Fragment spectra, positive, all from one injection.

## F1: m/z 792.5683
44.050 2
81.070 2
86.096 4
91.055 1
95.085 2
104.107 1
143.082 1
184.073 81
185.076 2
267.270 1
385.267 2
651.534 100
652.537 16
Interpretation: Unassigned.

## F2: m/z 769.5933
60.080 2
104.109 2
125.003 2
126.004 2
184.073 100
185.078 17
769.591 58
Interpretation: Not annotated.

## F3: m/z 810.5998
86.096 2
125.000 1
184.074 100 C5H15NO4P+
185.076 1
810.601 81 C46H85NO8P+ (precursor)
Interpretation: Lipid PC 38:4 (C46H84NO8P, [M+H]+); chains and positions are not fixed.

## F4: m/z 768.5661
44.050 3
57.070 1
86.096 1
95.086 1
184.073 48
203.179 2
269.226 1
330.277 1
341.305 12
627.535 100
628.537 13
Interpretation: Unknown.

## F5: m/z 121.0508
43.029 3
52.018 13 C3H2N+ loss of C2H3N3
63.926 1
67.029 21 C3H3N2+ loss of C2H2N2
67.053 3
69.044 2
77.011 2
94.040 46 C4H4N3+ loss of HCN
121.051 100 C5H5N4+ (precursor)
Interpretation: Neutral formula C5H4N4 ([M+H]+); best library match Purine, SMILES c1ncc2nc[nH]c2n1.

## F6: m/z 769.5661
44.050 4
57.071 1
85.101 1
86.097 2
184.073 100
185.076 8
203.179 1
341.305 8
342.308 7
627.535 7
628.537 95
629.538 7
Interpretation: Unassigned.

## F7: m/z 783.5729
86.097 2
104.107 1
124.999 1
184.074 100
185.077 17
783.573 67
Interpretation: Unknown.

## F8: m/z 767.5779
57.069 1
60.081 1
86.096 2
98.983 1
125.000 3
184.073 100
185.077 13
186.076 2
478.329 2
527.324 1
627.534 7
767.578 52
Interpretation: Unknown.

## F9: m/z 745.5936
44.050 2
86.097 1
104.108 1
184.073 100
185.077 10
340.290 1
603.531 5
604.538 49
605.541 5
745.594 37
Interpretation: No confident match or formula.

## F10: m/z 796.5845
86.097 3
125.001 1
184.074 100 C5H15NO4P+
185.079 1
796.585 55 C45H83NO8P+ (precursor)
Interpretation: C45H83NO8P+; most likely C45H82NO8P as [M+H]+. No structure assigned.

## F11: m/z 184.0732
45.034 13 C2H5O+ loss of C3H10NO3P
60.082 61
71.071 1
86.096 100 C5H12N+ loss of H3PO4
98.946 11
98.983 21 H4O4P+ loss of C5H11N
125.000 77 C2H6O4P+ loss of C3H9N
125.040 1
166.062 36 C5H13NO3P+ loss of H2O
166.115 1
184.073 36 C5H15NO4P+ (precursor)
Interpretation: The ion is C5H15NO4P+. May be an in-source fragment.

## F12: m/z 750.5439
44.050 10 C2H6N+
57.070 1
67.054 2
69.070 2
79.055 2
81.070 3
83.086 1
91.055 2
93.069 2
95.086 3
97.065 1
97.101 1
105.069 1
107.086 1
109.100 2
119.085 2
121.101 2
129.055 2
133.100 2
135.117 1
203.179 5 C15H23+
269.225 4 C20H29+
305.283 3
361.273 100 C23H37O3+
362.276 6
364.261 9 C18H39NO4P+
387.289 22 C25H39O3+
388.292 2
390.276 45 C20H41NO4P+
391.280 2
464.313 2
484.283 4
609.523 17 C41H69O3+ loss of C2H8NO4P
610.526 3
732.529 1
750.541 12 C43H77NO7P+ (precursor)
Interpretation: C43H77NO7P+; most likely C43H76NO7P as [M+H]+. No structure assigned. Likely class: Glycerophospholipids.

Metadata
Sample origin: Homo sapiens
Instrument: 6545 Q-TOF LC/MS
Dose: 05 uL injection
Title: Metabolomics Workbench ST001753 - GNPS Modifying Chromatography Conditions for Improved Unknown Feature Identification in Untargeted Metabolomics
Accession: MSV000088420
